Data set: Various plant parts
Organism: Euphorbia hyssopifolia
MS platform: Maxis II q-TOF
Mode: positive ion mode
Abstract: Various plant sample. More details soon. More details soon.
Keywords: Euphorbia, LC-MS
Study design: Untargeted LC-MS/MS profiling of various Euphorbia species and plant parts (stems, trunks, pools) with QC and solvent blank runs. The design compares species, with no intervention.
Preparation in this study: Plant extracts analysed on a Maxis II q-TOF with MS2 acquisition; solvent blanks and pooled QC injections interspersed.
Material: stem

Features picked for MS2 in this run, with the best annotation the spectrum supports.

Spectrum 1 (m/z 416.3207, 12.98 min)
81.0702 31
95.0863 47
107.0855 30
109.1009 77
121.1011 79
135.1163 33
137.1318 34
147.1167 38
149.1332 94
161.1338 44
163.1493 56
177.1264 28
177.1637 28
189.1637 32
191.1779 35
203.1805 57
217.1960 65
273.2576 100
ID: Ion formula C26H42NO3+; adduct and structure open. Class: Prenol lipids.
Peak assignments: 273.2576: C20H33+ loss of C6H9NO3; 217.1960: C16H25+ loss of C10H17NO3; 203.1805: C15H23+; 191.1779: C14H23+; 189.1637: C14H21+; 177.1637: C13H21+; 177.1264: C12H17O+; 163.1493: C12H19+; 161.1338: C12H17+; 137.1318: C10H17+; 135.1163: C10H15+; 109.1009: C8H13+; 107.0855: C8H11+; 95.0863: C7H11+; 81.0702: C6H9+

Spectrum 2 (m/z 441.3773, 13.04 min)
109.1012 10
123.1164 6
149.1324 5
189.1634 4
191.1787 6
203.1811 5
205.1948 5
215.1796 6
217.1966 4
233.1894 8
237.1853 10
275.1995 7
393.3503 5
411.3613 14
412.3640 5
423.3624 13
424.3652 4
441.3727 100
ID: Ion formula C30H49O2+; adduct and structure open.
Peak assignments: 441.3727: C30H49O2+ precursor; 423.3624: C30H47O+ loss of H2O; 411.3613: C29H47O+ loss of CH2O; 393.3503: C29H45+ loss of CH4O2; 275.1995: C18H27O2+ loss of C12H22; 237.1853: C15H25O2+; 233.1894: C16H25O+; 217.1966: C16H25+; 215.1796: C16H23+; 205.1948: C15H25+; 203.1811: C15H23+; 191.1787: C14H23+; 189.1634: C14H21+; 109.1012: C8H13+

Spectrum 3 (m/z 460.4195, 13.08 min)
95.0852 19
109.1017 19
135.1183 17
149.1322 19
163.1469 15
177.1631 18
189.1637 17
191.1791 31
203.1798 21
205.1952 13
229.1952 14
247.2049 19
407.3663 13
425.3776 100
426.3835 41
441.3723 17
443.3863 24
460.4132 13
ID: C30H54NO2+; most likely C30H50O2 as [M+NH4]+. No structure assigned.
Peak assignments: 460.4132: C30H54NO2+ precursor; 443.3863: C30H51O2+ loss of NH3; 425.3776: C30H49O+ loss of H2O + NH3; 407.3663: C30H47+ loss of 2 H2O + NH3; 247.2049: C17H27O+; 229.1952: C17H25+; 205.1952: C15H25+; 203.1798: C15H23+; 191.1791: C14H23+; 189.1637: C14H21+; 177.1631: C13H21+; 163.1469: C12H19+; 135.1183: C10H15+; 109.1017: C8H13+; 95.0852: C7H11+

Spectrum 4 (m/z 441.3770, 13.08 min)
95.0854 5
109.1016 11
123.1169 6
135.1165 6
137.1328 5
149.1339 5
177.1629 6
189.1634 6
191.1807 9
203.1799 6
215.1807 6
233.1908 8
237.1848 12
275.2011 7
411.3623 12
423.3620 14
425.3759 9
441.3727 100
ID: Ion formula C30H49O2+; adduct and structure open.
Peak assignments: 441.3727: C30H49O2+ precursor; 423.3620: C30H47O+ loss of H2O; 411.3623: C29H47O+ loss of CH2O; 275.2011: C18H27O2+ loss of C12H22; 237.1848: C15H25O2+; 233.1908: C16H25O+; 215.1807: C16H23+; 203.1799: C15H23+; 191.1807: C14H23+; 189.1634: C14H21+; 177.1629: C13H21+; 137.1328: C10H17+; 135.1165: C10H15+; 109.1016: C8H13+; 95.0854: C7H11+

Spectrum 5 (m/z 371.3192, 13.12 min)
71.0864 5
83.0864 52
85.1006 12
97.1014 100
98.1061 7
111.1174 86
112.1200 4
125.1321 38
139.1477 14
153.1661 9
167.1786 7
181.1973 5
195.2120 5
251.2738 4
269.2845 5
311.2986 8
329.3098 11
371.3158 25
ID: C22H43O4+; most likely C22H42O4 as [M+H]+. No structure assigned.
Peak assignments: 371.3158: C22H43O4+ precursor; 269.2845: C18H37O+ loss of C4H6O3; 251.2738: C18H35+ loss of C4H8O4; 195.2120: C14H27+ loss of C8H16O4; 167.1786: C12H23+; 139.1477: C10H19+; 125.1321: C9H17+; 111.1174: C8H15+; 97.1014: C7H13+; 85.1006: C6H13+; 83.0864: C6H11+; 71.0864: C5H11+

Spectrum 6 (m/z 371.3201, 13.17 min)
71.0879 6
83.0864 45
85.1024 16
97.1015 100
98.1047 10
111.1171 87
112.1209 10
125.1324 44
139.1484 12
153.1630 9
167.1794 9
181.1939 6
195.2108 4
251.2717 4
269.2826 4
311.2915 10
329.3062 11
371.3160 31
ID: C22H43O4+; most likely C22H42O4 as [M+H]+. No structure assigned.
Peak assignments: 371.3160: C22H43O4+ precursor; 329.3062: C20H41O3+ loss of C2H2O; 311.2915: C20H39O2+ loss of C2H4O2; 195.2108: C14H27+ loss of C8H16O4; 181.1939: C13H25+ loss of C9H18O4; 167.1794: C12H23+; 153.1630: C11H21+; 139.1484: C10H19+; 125.1324: C9H17+; 111.1171: C8H15+; 97.1015: C7H13+; 85.1024: C6H13+; 83.0864: C6H11+

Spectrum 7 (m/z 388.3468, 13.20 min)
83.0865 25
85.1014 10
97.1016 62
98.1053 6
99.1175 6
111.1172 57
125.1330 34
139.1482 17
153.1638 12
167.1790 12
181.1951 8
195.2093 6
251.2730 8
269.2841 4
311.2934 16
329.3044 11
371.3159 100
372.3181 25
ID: C22H46NO4+; most likely C22H42O4 as [M+NH4]+. No structure assigned.
Peak assignments: 371.3159: C22H43O4+ loss of NH3; 329.3044: C20H41O3+ loss of C2H5NO; 311.2934: C20H39O2+ loss of C2H7NO2; 269.2841: C18H37O+ loss of C4H9NO3; 251.2730: C18H35+ loss of C4H11NO4; 195.2093: C14H27+ loss of C8H19NO4; 181.1951: C13H25+; 167.1790: C12H23+; 153.1638: C11H21+; 139.1482: C10H19+; 125.1330: C9H17+; 111.1172: C8H15+; 99.1175: C7H15+; 97.1016: C7H13+; 85.1014: C6H13+; 83.0865: C6H11+

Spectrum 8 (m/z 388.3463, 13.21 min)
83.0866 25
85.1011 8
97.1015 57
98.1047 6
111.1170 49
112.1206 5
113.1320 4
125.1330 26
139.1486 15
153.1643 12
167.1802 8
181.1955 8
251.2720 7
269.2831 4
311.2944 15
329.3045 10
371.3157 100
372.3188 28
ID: C22H46NO4+; most likely C22H42O4 as [M+NH4]+. No structure assigned.
Peak assignments: 371.3157: C22H43O4+ loss of NH3; 329.3045: C20H41O3+ loss of C2H5NO; 311.2944: C20H39O2+ loss of C2H7NO2; 269.2831: C18H37O+ loss of C4H9NO3; 251.2720: C18H35+ loss of C4H11NO4; 181.1955: C13H25+; 167.1802: C12H23+; 153.1643: C11H21+; 139.1486: C10H19+; 125.1330: C9H17+; 113.1320: C8H17+; 111.1170: C8H15+; 97.1015: C7H13+; 85.1011: C6H13+; 83.0866: C6H11+

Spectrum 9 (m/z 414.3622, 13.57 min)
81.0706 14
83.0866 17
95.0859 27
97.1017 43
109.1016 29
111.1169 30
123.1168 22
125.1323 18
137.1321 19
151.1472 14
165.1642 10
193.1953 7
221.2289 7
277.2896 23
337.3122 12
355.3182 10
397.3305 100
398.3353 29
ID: C24H48NO4+; most likely C24H44O4 as [M+NH4]+. No structure assigned.
Peak assignments: 397.3305: C24H45O4+ loss of NH3; 355.3182: C22H43O3+ loss of C2H5NO; 337.3122: C22H41O2+ loss of C2H7NO2; 277.2896: C20H37+ loss of C4H11NO4; 221.2289: C16H29+ loss of C8H19NO4; 193.1953: C14H25+; 165.1642: C12H21+; 151.1472: C11H19+; 137.1321: C10H17+; 125.1323: C9H17+; 111.1169: C8H15+; 109.1016: C8H13+; 97.1017: C7H13+; 95.0859: C7H11+; 83.0866: C6H11+; 81.0706: C6H9+

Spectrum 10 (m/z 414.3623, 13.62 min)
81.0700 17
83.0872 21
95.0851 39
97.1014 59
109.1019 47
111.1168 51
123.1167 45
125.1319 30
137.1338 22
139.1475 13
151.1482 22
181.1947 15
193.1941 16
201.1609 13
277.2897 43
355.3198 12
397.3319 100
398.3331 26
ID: C24H48NO4+; most likely C24H44O4 as [M+NH4]+. No structure assigned.
Peak assignments: 397.3319: C24H45O4+ loss of NH3; 355.3198: C22H43O3+ loss of C2H5NO; 277.2897: C20H37+ loss of C4H11NO4; 193.1941: C14H25+; 181.1947: C13H25+; 151.1482: C11H19+; 139.1475: C10H19+; 137.1338: C10H17+; 125.1319: C9H17+; 111.1168: C8H15+; 109.1019: C8H13+; 97.1014: C7H13+; 95.0851: C7H11+; 83.0872: C6H11+; 81.0700: C6H9+

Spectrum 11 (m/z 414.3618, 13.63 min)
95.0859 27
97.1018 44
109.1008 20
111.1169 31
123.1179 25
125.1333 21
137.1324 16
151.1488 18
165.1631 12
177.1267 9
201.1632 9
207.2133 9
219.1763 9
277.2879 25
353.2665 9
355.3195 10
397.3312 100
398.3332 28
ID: C24H48NO4+; most likely C24H44O4 as [M+NH4]+. No structure assigned.
Peak assignments: 397.3312: C24H45O4+ loss of NH3; 355.3195: C22H43O3+ loss of C2H5NO; 277.2879: C20H37+ loss of C4H11NO4; 219.1763: C15H23O+ loss of C9H25NO3; 207.2133: C15H27+; 201.1632: C15H21+; 177.1267: C12H17O+; 165.1631: C12H21+; 151.1488: C11H19+; 137.1324: C10H17+; 125.1333: C9H17+; 111.1169: C8H15+; 109.1008: C8H13+; 97.1018: C7H13+; 95.0859: C7H11+

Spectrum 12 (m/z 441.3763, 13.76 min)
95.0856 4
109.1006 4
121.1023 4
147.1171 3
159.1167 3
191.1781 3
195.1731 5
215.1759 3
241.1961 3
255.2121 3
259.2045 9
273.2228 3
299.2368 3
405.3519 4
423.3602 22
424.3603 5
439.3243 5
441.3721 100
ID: Ion formula C30H49O2+; adduct and structure open.
Peak assignments: 441.3721: C30H49O2+ precursor; 423.3602: C30H47O+ loss of H2O; 405.3519: C30H45+ loss of 2 H2O; 299.2368: C21H31O+ loss of C9H18O; 273.2228: C19H29O+ loss of C11H20O; 259.2045: C18H27O+ loss of C12H22O; 255.2121: C19H27+ loss of C11H22O2; 241.1961: C18H25+; 195.1731: C13H23O+; 191.1781: C14H23+; 159.1167: C12H15+; 109.1006: C8H13+; 95.0856: C7H11+

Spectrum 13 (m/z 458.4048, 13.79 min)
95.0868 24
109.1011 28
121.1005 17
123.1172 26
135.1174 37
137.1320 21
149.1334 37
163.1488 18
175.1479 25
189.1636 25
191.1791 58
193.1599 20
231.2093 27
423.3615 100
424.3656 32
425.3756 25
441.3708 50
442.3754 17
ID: C30H52NO2+; most likely C30H48O2 as [M+NH4]+. No structure assigned.
Peak assignments: 441.3708: C30H49O2+ loss of NH3; 423.3615: C30H47O+ loss of H2O + NH3; 231.2093: C17H27+; 193.1599: C13H21O+; 191.1791: C14H23+; 189.1636: C14H21+; 175.1479: C13H19+; 163.1488: C12H19+; 137.1320: C10H17+; 135.1174: C10H15+; 109.1011: C8H13+; 95.0868: C7H11+

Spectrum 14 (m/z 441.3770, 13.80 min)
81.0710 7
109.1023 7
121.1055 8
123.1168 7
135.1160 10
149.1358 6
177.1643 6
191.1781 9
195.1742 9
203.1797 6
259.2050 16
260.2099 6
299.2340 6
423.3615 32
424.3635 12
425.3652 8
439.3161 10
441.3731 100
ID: Ion formula C30H49O2+; adduct and structure open.
Peak assignments: 423.3615: C30H47O+ loss of H2O; 299.2340: C21H31O+ loss of C9H18O; 259.2050: C18H27O+ loss of C12H22O; 203.1797: C15H23+; 195.1742: C13H23O+; 191.1781: C14H23+; 177.1643: C13H21+; 135.1160: C10H15+; 109.1023: C8H13+; 81.0710: C6H9+

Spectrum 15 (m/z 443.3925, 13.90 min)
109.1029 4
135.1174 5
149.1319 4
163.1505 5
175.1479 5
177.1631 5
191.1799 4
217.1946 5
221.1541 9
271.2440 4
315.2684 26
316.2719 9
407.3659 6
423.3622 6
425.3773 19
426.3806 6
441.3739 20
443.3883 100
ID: C30H51O2+; most likely C30H50O2 as [M+H]+. No structure assigned.
Peak assignments: 443.3883: C30H51O2+ precursor; 425.3773: C30H49O+ loss of H2O; 407.3659: C30H47+ loss of 2 H2O; 315.2684: C22H35O+ loss of C8H16O; 271.2440: C20H31+ loss of C10H20O2; 221.1541: C14H21O2+; 217.1946: C16H25+; 191.1799: C14H23+; 177.1631: C13H21+; 175.1479: C13H19+; 135.1174: C10H15+; 109.1029: C8H13+

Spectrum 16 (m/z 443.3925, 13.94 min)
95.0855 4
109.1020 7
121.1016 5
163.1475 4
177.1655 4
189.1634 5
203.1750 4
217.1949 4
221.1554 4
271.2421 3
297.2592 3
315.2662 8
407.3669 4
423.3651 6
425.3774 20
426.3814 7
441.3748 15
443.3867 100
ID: C30H51O2+; most likely C30H50O2 as [M+H]+. No structure assigned.
Peak assignments: 443.3867: C30H51O2+ precursor; 425.3774: C30H49O+ loss of H2O; 407.3669: C30H47+ loss of 2 H2O; 315.2662: C22H35O+ loss of C8H16O; 297.2592: C22H33+ loss of C8H18O2; 271.2421: C20H31+ loss of C10H20O2; 221.1554: C14H21O2+; 217.1949: C16H25+; 189.1634: C14H21+; 177.1655: C13H21+; 163.1475: C12H19+; 109.1020: C8H13+; 95.0855: C7H11+

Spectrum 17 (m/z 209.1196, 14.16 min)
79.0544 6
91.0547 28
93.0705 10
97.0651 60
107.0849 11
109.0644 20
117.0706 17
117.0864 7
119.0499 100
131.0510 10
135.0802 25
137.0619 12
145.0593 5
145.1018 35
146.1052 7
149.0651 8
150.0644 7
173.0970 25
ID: Ion formula C12H17O3+; adduct and structure open.
Chance of each structure for C12H16O3 [M+H]+: 0.12 CCC(=O)CCC=CC1CC=CC(=O)O1 (in silico); 0.88 something else
Peak assignments: 173.0970: C12H13O+ loss of 2 H2O; 145.1018: C11H13+ loss of CH2O2 + H2O; 135.0802: C9H11O+ loss of C3H6O2; 131.0510: C9H7O+ loss of C3H10O2; 119.0499: C8H7O+ loss of C4H10O2; 117.0706: C9H9+ loss of C3H8O3; 109.0644: C7H9O+ loss of C5H8O2; 107.0849: C8H11+ loss of C4H6O3; 97.0651: C6H9O+ loss of C6H8O2; 93.0705: C7H9+ loss of C5H8O3; 91.0547: C7H7+ loss of C5H10O3; 79.0544: C6H7+ loss of C6H10O3

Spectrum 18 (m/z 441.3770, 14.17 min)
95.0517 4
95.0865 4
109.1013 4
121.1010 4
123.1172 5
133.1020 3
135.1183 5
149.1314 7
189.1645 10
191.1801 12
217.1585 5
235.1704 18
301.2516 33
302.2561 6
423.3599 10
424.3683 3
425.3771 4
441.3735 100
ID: C30H49O2+; most likely C30H48O2 as [M+H]+. No structure assigned.
Peak assignments: 441.3735: C30H49O2+ precursor; 423.3599: C30H47O+ loss of H2O; 301.2516: C21H33O+ loss of C9H16O; 235.1704: C15H23O2+; 217.1585: C15H21O+; 191.1801: C14H23+; 189.1645: C14H21+; 135.1183: C10H15+; 133.1020: C10H13+; 109.1013: C8H13+; 95.0865: C7H11+

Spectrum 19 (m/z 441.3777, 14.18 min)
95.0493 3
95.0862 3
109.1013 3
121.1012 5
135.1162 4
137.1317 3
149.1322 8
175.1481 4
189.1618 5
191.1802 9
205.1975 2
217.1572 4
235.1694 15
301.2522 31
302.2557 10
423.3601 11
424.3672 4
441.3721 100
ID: C30H49O2+; most likely C30H48O2 as [M+H]+. No structure assigned.
Peak assignments: 441.3721: C30H49O2+ precursor; 423.3601: C30H47O+ loss of H2O; 301.2522: C21H33O+ loss of C9H16O; 235.1694: C15H23O2+; 217.1572: C15H21O+; 205.1975: C15H25+; 191.1802: C14H23+; 189.1618: C14H21+; 175.1481: C13H19+; 137.1317: C10H17+; 135.1162: C10H15+; 109.1013: C8H13+; 95.0862: C7H11+; 95.0493: C6H7O+

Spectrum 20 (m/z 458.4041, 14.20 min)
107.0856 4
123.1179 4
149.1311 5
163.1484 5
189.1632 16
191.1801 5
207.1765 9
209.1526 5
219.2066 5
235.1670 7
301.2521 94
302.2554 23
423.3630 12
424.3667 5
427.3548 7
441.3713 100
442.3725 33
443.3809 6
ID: C30H52NO2+; most likely C30H48O2 as [M+NH4]+. No structure assigned.
Peak assignments: 441.3713: C30H49O2+ loss of NH3; 427.3548: C29H47O2+ loss of CH5N; 423.3630: C30H47O+ loss of H2O + NH3; 301.2521: C21H33O+ loss of C9H19NO; 235.1670: C15H23O2+; 209.1526: C13H21O2+; 207.1765: C14H23O+; 191.1801: C14H23+; 189.1632: C14H21+; 163.1484: C12H19+; 107.0856: C8H11+
